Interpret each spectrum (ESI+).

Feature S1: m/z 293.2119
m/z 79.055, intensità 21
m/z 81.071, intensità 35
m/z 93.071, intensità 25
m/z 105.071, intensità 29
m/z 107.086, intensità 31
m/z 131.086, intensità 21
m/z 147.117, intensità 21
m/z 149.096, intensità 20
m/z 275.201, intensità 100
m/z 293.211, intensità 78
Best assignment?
Composition C18H29O3+; not identified further. Class: Fatty Acyls. Estimated probability 1.00. Retention 237 s.
Peaks:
  m/z 293.211 C18H29O3+ precursor
  m/z 275.201 C18H27O2+ (H2O lost)
  m/z 149.096 C10H13O+
  m/z 147.117 C11H15+
  m/z 131.086 C10H11+
  m/z 107.086 C8H11+
  m/z 105.071 C8H9+
  m/z 93.071 C7H9+
  m/z 81.071 C6H9+
  m/z 79.055 C6H7+

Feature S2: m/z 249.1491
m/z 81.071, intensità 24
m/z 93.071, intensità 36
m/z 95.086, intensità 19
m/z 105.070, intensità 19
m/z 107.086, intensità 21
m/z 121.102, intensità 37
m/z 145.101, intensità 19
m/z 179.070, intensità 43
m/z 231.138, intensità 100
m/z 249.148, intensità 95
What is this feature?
Composition C15H21O3+; not identified further. Estimated probability 1.00. Retention 233 s.
Peaks:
  m/z 249.148 C15H21O3+ precursor
  m/z 231.138 C15H19O2+ (H2O lost)
  m/z 179.070 C10H11O3+ (C5H10 lost)
  m/z 145.101 C11H13+
  m/z 107.086 C8H11+
  m/z 105.070 C8H9+
  m/z 95.086 C7H11+
  m/z 93.071 C7H9+
  m/z 81.071 C6H9+

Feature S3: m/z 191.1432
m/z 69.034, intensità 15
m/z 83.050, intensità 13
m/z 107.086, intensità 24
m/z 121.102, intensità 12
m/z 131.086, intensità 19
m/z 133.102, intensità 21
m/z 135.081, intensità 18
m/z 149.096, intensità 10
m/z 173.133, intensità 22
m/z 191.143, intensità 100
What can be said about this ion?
Composition C13H19O+; not identified further. Estimated probability 1.00. Retention 224 s.
Peaks:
  m/z 191.143 C13H19O+ precursor
  m/z 173.133 C13H17+ (H2O lost)
  m/z 149.096 C10H13O+ (C3H6 lost)
  m/z 135.081 C9H11O+ (C4H8 lost)
  m/z 131.086 C10H11+ (C3H8O lost)
  m/z 107.086 C8H11+ (C5H8O lost)
  m/z 83.050 C5H7O+
  m/z 69.034 C4H5O+

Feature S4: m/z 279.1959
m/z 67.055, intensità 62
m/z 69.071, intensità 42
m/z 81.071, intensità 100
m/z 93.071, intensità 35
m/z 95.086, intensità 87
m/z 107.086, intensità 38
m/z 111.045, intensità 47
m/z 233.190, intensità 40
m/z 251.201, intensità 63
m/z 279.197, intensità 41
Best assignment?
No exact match. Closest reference: FA 17:2;O ([M+H-H2O]+ 265.2162), shifted by +13.9793 (+O -H2). That gives C17H27O3+. The scaffold is a hypothesis. Retention 235 s.
Peaks:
  m/z 279.197 C17H27O3+ precursor
  m/z 111.045 C6H7O2+
  m/z 107.086 C8H11+
  m/z 95.086 C7H11+
  m/z 93.071 C7H9+
  m/z 81.071 C6H9+
  m/z 69.071 C5H9+
  m/z 67.055 C5H7+

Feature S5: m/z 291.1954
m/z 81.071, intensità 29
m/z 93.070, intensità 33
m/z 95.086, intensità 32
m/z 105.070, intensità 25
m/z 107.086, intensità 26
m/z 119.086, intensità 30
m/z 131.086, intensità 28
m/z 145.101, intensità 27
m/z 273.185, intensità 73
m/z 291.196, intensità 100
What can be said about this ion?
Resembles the [M+H-2H2O]+ spectrum of FA 18:2;O3 (m/z 293.2111); the precursor differs by -H2. Ion formula C18H27O3+. The scaffold is a hypothesis. Retention 234 s.
Peaks:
  m/z 291.196 C18H27O3+ precursor
  m/z 273.185 C18H25O2+ (H2O lost)
  m/z 145.101 C11H13+
  m/z 131.086 C10H11+
  m/z 119.086 C9H11+
  m/z 107.086 C8H11+
  m/z 105.070 C8H9+
  m/z 95.086 C7H11+
  m/z 93.070 C7H9+
  m/z 81.071 C6H9+

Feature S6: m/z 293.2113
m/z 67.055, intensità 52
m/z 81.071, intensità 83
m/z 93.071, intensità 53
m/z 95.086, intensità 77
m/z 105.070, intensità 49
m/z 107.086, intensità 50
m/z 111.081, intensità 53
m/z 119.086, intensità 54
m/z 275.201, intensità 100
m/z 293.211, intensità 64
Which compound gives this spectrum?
Composition C18H29O3+; not identified further. Class: Fatty Acyls. Estimated probability 1.00. Retention 225 s.
Peaks:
  m/z 293.211 C18H29O3+ precursor
  m/z 275.201 C18H27O2+ (H2O lost)
  m/z 119.086 C9H11+
  m/z 111.081 C7H11O+
  m/z 107.086 C8H11+
  m/z 105.070 C8H9+
  m/z 95.086 C7H11+
  m/z 93.071 C7H9+
  m/z 81.071 C6H9+
  m/z 67.055 C5H7+

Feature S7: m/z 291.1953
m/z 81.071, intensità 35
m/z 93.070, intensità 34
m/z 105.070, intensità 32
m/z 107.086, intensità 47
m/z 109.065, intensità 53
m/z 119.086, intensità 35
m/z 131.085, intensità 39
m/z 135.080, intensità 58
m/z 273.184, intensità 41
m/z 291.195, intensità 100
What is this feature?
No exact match. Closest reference: FA 18:3;O2 ([M+H-H2O]+ 293.2111), shifted by -2.0157 (-H2). Ion formula C18H27O3+. The link is tentative. Retention 224 s.
Peaks:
  m/z 291.195 C18H27O3+ precursor
  m/z 135.080 C9H11O+
  m/z 131.085 C10H11+
  m/z 119.086 C9H11+
  m/z 109.065 C7H9O+
  m/z 107.086 C8H11+
  m/z 105.070 C8H9+
  m/z 93.070 C7H9+
  m/z 81.071 C6H9+

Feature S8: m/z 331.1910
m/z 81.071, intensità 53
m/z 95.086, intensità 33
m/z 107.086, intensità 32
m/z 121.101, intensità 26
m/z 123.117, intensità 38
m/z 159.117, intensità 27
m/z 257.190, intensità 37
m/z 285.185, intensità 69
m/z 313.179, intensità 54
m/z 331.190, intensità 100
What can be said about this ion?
Composition C20H27O4+; not identified further. Estimated probability 1.00. Retention 222 s.
Peaks:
  m/z 331.190 C20H27O4+ precursor
  m/z 285.185 C19H25O2+ (CH2O2 lost)
  m/z 257.190 C18H25O+ (C2H2O3 lost)
  m/z 159.117 C12H15+
  m/z 123.117 C9H15+
  m/z 107.086 C8H11+
  m/z 95.086 C7H11+
  m/z 81.071 C6H9+

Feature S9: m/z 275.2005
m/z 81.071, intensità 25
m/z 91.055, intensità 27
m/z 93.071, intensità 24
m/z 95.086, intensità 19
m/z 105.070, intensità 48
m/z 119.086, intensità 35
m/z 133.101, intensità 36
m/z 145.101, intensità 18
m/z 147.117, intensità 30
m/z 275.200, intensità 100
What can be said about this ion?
Composition C18H27O2+; not identified further. Class: Fatty Acyls. Estimated probability 1.00. Retention 226 s.
Peaks:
  m/z 275.200 C18H27O2+ precursor
  m/z 147.117 C11H15+
  m/z 145.101 C11H13+
  m/z 119.086 C9H11+
  m/z 105.070 C8H9+
  m/z 95.086 C7H11+
  m/z 93.071 C7H9+
  m/z 91.055 C7H7+
  m/z 81.071 C6H9+

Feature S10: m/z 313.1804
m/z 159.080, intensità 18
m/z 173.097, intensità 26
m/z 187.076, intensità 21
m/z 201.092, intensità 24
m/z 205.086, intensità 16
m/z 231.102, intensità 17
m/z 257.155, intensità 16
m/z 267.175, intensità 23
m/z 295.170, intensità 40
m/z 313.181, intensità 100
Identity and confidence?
Composition C20H25O3+; not identified further. Estimated probability 1.00. Retention 237 s.
Peaks:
  m/z 313.181 C20H25O3+ precursor
  m/z 295.170 C20H23O2+ (H2O lost)
  m/z 267.175 C19H23O+ (CH2O2 lost)
  m/z 257.155 C17H21O2+ (C3H4O lost)
  m/z 231.102 C14H15O3+ (C6H10 lost)
  m/z 205.086 C12H13O3+
  m/z 201.092 C13H13O2+
  m/z 187.076 C12H11O2+
  m/z 173.097 C12H13O+
  m/z 159.080 C11H11O+

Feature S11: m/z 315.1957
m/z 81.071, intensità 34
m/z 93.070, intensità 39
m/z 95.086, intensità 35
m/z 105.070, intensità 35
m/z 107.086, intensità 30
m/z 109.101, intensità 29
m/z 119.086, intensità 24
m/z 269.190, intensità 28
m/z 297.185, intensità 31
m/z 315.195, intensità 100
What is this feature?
Composition C20H27O3+; not identified further. Estimated probability 1.00. Retention 228 s.
Peaks:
  m/z 315.195 C20H27O3+ precursor
  m/z 297.185 C20H25O2+ (H2O lost)
  m/z 269.190 C19H25O+ (CH2O2 lost)
  m/z 119.086 C9H11+
  m/z 109.101 C8H13+
  m/z 107.086 C8H11+
  m/z 105.070 C8H9+
  m/z 95.086 C7H11+
  m/z 93.070 C7H9+
  m/z 81.071 C6H9+

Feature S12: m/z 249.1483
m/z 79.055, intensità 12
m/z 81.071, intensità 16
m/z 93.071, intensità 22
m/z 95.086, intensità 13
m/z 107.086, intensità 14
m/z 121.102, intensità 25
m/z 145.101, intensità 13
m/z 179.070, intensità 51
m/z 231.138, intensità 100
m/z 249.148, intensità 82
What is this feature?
Composition C15H21O3+; not identified further. Estimated probability 1.00. Retention 231 s.
Peaks:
  m/z 249.148 C15H21O3+ precursor
  m/z 231.138 C15H19O2+ (H2O lost)
  m/z 179.070 C10H11O3+ (C5H10 lost)
  m/z 145.101 C11H13+
  m/z 107.086 C8H11+
  m/z 95.086 C7H11+
  m/z 93.071 C7H9+
  m/z 81.071 C6H9+
  m/z 79.055 C6H7+

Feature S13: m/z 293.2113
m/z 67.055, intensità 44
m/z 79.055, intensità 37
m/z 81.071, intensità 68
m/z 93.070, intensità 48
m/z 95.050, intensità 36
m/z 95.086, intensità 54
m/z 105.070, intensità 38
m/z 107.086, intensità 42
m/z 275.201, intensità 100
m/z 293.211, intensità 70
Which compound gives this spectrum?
Composition C18H29O3+; not identified further. Class: Fatty Acyls. Estimated probability 1.00. Retention 227 s.
Peaks:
  m/z 293.211 C18H29O3+ precursor
  m/z 275.201 C18H27O2+ (H2O lost)
  m/z 107.086 C8H11+
  m/z 105.070 C8H9+
  m/z 95.086 C7H11+
  m/z 95.050 C6H7O+
  m/z 93.070 C7H9+
  m/z 81.071 C6H9+
  m/z 79.055 C6H7+
  m/z 67.055 C5H7+

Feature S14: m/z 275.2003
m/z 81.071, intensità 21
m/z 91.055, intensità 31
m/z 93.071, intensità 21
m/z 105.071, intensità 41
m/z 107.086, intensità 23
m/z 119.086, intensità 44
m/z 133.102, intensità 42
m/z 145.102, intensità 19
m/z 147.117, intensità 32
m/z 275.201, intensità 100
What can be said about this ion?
Composition C18H27O2+; not identified further. Class: Fatty Acyls. Estimated probability 1.00. Retention 231 s.
Peaks:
  m/z 275.201 C18H27O2+ precursor
  m/z 147.117 C11H15+
  m/z 145.102 C11H13+
  m/z 119.086 C9H11+
  m/z 107.086 C8H11+
  m/z 105.071 C8H9+
  m/z 93.071 C7H9+
  m/z 91.055 C7H7+
  m/z 81.071 C6H9+

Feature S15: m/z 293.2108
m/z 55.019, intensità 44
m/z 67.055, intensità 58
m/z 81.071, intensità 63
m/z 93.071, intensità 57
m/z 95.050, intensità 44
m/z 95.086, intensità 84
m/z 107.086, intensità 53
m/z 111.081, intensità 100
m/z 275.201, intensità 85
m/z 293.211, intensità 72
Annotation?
Composition C18H29O3+; not identified further. Class: Fatty Acyls. Estimated probability 0.99. Retention 222 s.
Peaks:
  m/z 293.211 C18H29O3+ precursor
  m/z 275.201 C18H27O2+ (H2O lost)
  m/z 111.081 C7H11O+
  m/z 107.086 C8H11+
  m/z 95.086 C7H11+
  m/z 95.050 C6H7O+
  m/z 93.071 C7H9+
  m/z 81.071 C6H9+
  m/z 67.055 C5H7+
  m/z 55.019 C3H3O+

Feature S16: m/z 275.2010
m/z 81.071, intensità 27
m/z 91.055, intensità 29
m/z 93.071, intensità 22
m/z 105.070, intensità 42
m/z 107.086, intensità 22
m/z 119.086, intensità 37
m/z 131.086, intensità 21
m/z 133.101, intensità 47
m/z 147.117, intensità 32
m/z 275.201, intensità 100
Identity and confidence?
Composition C18H27O2+; not identified further. Class: Fatty Acyls. Estimated probability 1.00. Retention 229 s.
Peaks:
  m/z 275.201 C18H27O2+ precursor
  m/z 147.117 C11H15+
  m/z 131.086 C10H11+
  m/z 119.086 C9H11+
  m/z 107.086 C8H11+
  m/z 105.070 C8H9+
  m/z 93.071 C7H9+
  m/z 91.055 C7H7+
  m/z 81.071 C6H9+

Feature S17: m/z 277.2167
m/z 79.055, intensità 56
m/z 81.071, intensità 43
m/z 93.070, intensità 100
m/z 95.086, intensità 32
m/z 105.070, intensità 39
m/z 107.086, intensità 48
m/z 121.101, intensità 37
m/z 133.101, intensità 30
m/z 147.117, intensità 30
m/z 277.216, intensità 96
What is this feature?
Composition C18H29O2+; not identified further. Estimated probability 1.00. Retention 229 s.
Peaks:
  m/z 277.216 C18H29O2+ precursor
  m/z 147.117 C11H15+
  m/z 107.086 C8H11+
  m/z 105.070 C8H9+
  m/z 95.086 C7H11+
  m/z 93.070 C7H9+
  m/z 81.071 C6H9+
  m/z 79.055 C6H7+

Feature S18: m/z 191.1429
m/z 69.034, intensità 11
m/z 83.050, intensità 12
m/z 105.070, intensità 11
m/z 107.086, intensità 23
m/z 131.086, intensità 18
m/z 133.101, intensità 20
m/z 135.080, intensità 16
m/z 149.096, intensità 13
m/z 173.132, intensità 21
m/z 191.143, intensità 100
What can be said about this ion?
Composition C13H19O+; not identified further. Estimated probability 1.00. Retention 232 s.
Peaks:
  m/z 191.143 C13H19O+ precursor
  m/z 173.132 C13H17+ (H2O lost)
  m/z 149.096 C10H13O+ (C3H6 lost)
  m/z 135.080 C9H11O+ (C4H8 lost)
  m/z 131.086 C10H11+ (C3H8O lost)
  m/z 107.086 C8H11+ (C5H8O lost)
  m/z 105.070 C8H9+ (C5H10O lost)
  m/z 83.050 C5H7O+
  m/z 69.034 C4H5O+

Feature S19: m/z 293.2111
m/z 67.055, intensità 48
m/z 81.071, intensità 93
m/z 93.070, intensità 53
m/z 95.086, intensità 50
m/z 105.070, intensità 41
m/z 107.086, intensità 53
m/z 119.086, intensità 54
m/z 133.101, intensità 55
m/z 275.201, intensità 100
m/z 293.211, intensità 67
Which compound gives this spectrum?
Composition C18H29O3+; not identified further. Class: Fatty Acyls. Estimated probability 1.00. Retention 230 s.
Peaks:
  m/z 293.211 C18H29O3+ precursor
  m/z 275.201 C18H27O2+ (H2O lost)
  m/z 119.086 C9H11+
  m/z 107.086 C8H11+
  m/z 105.070 C8H9+
  m/z 95.086 C7H11+
  m/z 93.070 C7H9+
  m/z 81.071 C6H9+
  m/z 67.055 C5H7+

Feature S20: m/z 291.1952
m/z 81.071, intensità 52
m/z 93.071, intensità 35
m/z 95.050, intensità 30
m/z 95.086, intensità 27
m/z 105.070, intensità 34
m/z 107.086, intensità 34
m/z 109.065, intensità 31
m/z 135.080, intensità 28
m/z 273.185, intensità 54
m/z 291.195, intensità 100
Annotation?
Composition C18H27O3+; not identified further. Estimated probability 1.00. Retention 226 s.
Peaks:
  m/z 291.195 C18H27O3+ precursor
  m/z 273.185 C18H25O2+ (H2O lost)
  m/z 135.080 C9H11O+
  m/z 109.065 C7H9O+
  m/z 107.086 C8H11+
  m/z 105.070 C8H9+
  m/z 95.086 C7H11+
  m/z 95.050 C6H7O+
  m/z 93.071 C7H9+
  m/z 81.071 C6H9+

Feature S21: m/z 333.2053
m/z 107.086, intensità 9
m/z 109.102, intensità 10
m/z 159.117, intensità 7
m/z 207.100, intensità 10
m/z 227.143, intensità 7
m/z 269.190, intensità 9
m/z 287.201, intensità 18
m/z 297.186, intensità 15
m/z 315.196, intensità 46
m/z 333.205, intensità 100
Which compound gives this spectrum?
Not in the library, but it fragments like 3,8,12,16-tetramethyl-7,18-dioxatricyclo[13.3.0.06,8]octadeca-2,11,15-trien-17-one (CC1=CCCC2(C)OC2CCC(C)=CC2OC(=O)C(C)=C2CC1) offset by +15.9949 = +O. That gives C20H28O4 ([M+H]+). The formula is firmer than the structure. Retention 224 s.
Peaks:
  m/z 333.205 C20H29O4+ precursor
  m/z 315.196 C20H27O3+ (H2O lost)
  m/z 297.186 C20H25O2+ (2 H2O lost)
  m/z 287.201 C19H27O2+ (CH2O2 lost)
  m/z 269.190 C19H25O+ (CH2O2 + H2O lost)
  m/z 227.143 C16H19O+
  m/z 159.117 C12H15+
  m/z 109.102 C8H13+
  m/z 107.086 C8H11+

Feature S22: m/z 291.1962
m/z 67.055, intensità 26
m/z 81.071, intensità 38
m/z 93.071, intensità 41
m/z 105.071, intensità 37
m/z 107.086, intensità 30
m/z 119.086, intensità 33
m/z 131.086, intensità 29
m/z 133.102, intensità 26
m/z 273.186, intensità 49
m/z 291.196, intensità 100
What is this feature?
Composition C18H27O3+; not identified further. Estimated probability 1.00. Retention 238 s.
Peaks:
  m/z 291.196 C18H27O3+ precursor
  m/z 273.186 C18H25O2+ (H2O lost)
  m/z 131.086 C10H11+
  m/z 119.086 C9H11+
  m/z 107.086 C8H11+
  m/z 105.071 C8H9+
  m/z 93.071 C7H9+
  m/z 81.071 C6H9+
  m/z 67.055 C5H7+

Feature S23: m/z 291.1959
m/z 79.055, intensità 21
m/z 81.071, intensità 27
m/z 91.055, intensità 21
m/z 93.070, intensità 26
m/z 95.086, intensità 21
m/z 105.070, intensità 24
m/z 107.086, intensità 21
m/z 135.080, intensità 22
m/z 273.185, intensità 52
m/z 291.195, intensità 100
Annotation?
Composition C18H27O3+; not identified further. Estimated probability 1.00. Retention 232 s.
Peaks:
  m/z 291.195 C18H27O3+ precursor
  m/z 273.185 C18H25O2+ (H2O lost)
  m/z 135.080 C9H11O+
  m/z 107.086 C8H11+
  m/z 105.070 C8H9+
  m/z 95.086 C7H11+
  m/z 93.070 C7H9+
  m/z 91.055 C7H7+
  m/z 81.071 C6H9+
  m/z 79.055 C6H7+

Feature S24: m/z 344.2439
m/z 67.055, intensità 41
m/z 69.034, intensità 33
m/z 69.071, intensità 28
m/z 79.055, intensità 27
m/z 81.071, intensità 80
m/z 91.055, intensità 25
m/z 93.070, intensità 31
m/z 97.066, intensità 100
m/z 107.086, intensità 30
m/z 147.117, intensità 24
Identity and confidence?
Likely formula C18H30O5 ([M+NH4]+, ion C18H34NO5+). Estimated probability 0.92. Retention 231 s.
Peaks:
  m/z 147.117 C11H15+
  m/z 107.086 C8H11+
  m/z 97.066 C6H9O+
  m/z 93.070 C7H9+
  m/z 91.055 C7H7+
  m/z 81.071 C6H9+
  m/z 79.055 C6H7+
  m/z 69.071 C5H9+
  m/z 69.034 C4H5O+
  m/z 67.055 C5H7+

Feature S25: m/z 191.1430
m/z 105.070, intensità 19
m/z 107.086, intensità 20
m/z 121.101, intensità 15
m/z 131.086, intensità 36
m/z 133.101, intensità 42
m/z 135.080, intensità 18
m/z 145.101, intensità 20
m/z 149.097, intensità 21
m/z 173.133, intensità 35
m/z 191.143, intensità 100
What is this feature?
Composition C13H19O+; not identified further. Estimated probability 1.00. Retention 234 s.
Peaks:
  m/z 191.143 C13H19O+ precursor
  m/z 173.133 C13H17+ (H2O lost)
  m/z 149.097 C10H13O+ (C3H6 lost)
  m/z 145.101 C11H13+ (C2H6O lost)
  m/z 135.080 C9H11O+ (C4H8 lost)
  m/z 131.086 C10H11+ (C3H8O lost)
  m/z 107.086 C8H11+ (C5H8O lost)
  m/z 105.070 C8H9+ (C5H10O lost)

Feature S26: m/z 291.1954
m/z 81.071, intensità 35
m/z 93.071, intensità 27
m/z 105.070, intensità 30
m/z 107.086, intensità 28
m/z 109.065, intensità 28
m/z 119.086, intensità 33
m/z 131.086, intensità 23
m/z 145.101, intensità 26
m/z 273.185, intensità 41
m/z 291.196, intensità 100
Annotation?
Composition C18H27O3+; not identified further. Estimated probability 1.00. Retention 229 s.
Peaks:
  m/z 291.196 C18H27O3+ precursor
  m/z 273.185 C18H25O2+ (H2O lost)
  m/z 145.101 C11H13+
  m/z 131.086 C10H11+
  m/z 119.086 C9H11+
  m/z 109.065 C7H9O+
  m/z 107.086 C8H11+
  m/z 105.070 C8H9+
  m/z 93.071 C7H9+
  m/z 81.071 C6H9+

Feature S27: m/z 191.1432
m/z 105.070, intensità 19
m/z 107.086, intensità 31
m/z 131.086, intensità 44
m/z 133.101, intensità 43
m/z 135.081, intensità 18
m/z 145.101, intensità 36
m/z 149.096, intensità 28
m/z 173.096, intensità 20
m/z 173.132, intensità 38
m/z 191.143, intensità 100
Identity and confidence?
Composition C13H19O+; not identified further. Estimated probability 1.00. Retention 227 s.
Peaks:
  m/z 191.143 C13H19O+ precursor
  m/z 173.132 C13H17+ (H2O lost)
  m/z 149.096 C10H13O+ (C3H6 lost)
  m/z 145.101 C11H13+ (C2H6O lost)
  m/z 135.081 C9H11O+ (C4H8 lost)
  m/z 131.086 C10H11+ (C3H8O lost)
  m/z 107.086 C8H11+ (C5H8O lost)
  m/z 105.070 C8H9+ (C5H10O lost)

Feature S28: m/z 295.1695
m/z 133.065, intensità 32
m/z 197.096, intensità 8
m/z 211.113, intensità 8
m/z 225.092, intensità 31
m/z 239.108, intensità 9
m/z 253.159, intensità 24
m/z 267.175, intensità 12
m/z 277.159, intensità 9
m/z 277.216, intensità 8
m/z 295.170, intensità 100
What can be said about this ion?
Composition C20H23O2+; not identified further. Estimated probability 0.98. Retention 235 s.
Peaks:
  m/z 295.170 C20H23O2+ precursor
  m/z 277.159 C20H21O+ (H2O lost)
  m/z 267.175 C19H23O+ (CO lost)
  m/z 253.159 C18H21O+ (C2H2O lost)
  m/z 239.108 C16H15O2+ (C4H8 lost)
  m/z 225.092 C15H13O2+ (C5H10 lost)
  m/z 211.113 C15H15O+ (C5H8O lost)
  m/z 197.096 C14H13O+ (C6H10O lost)
  m/z 133.065 C9H9O+

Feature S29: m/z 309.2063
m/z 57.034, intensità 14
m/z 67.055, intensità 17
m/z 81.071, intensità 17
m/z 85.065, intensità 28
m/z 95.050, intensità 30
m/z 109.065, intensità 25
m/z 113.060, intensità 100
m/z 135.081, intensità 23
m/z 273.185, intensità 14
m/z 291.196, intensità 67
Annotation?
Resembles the [M+H-2H2O]+ spectrum of FA 18:2;O3 (m/z 293.2111); the precursor differs by +O. That gives C18H29O4+. The link is tentative. Retention 224 s.
Peaks:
  m/z 291.196 C18H27O3+ (H2O lost)
  m/z 273.185 C18H25O2+ (2 H2O lost)
  m/z 135.081 C9H11O+
  m/z 113.060 C6H9O2+
  m/z 109.065 C7H9O+
  m/z 95.050 C6H7O+
  m/z 85.065 C5H9O+
  m/z 81.071 C6H9+
  m/z 67.055 C5H7+

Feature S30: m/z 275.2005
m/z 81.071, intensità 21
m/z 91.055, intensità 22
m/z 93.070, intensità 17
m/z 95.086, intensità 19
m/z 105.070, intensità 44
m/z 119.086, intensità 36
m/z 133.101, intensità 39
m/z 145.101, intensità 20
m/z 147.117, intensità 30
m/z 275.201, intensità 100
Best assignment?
Composition C18H27O2+; not identified further. Class: Fatty Acyls. Estimated probability 1.00. Retention 223 s.
Peaks:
  m/z 275.201 C18H27O2+ precursor
  m/z 147.117 C11H15+
  m/z 145.101 C11H13+
  m/z 119.086 C9H11+
  m/z 105.070 C8H9+
  m/z 95.086 C7H11+
  m/z 93.070 C7H9+
  m/z 91.055 C7H7+
  m/z 81.071 C6H9+

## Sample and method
Source: Jatropha mahafalensis
MS platform: Q Exactive
Sample: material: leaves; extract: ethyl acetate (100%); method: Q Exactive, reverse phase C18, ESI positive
Data set: sdiv ecometabolomics toydataset
Keywords: ecometabolomics
Accession: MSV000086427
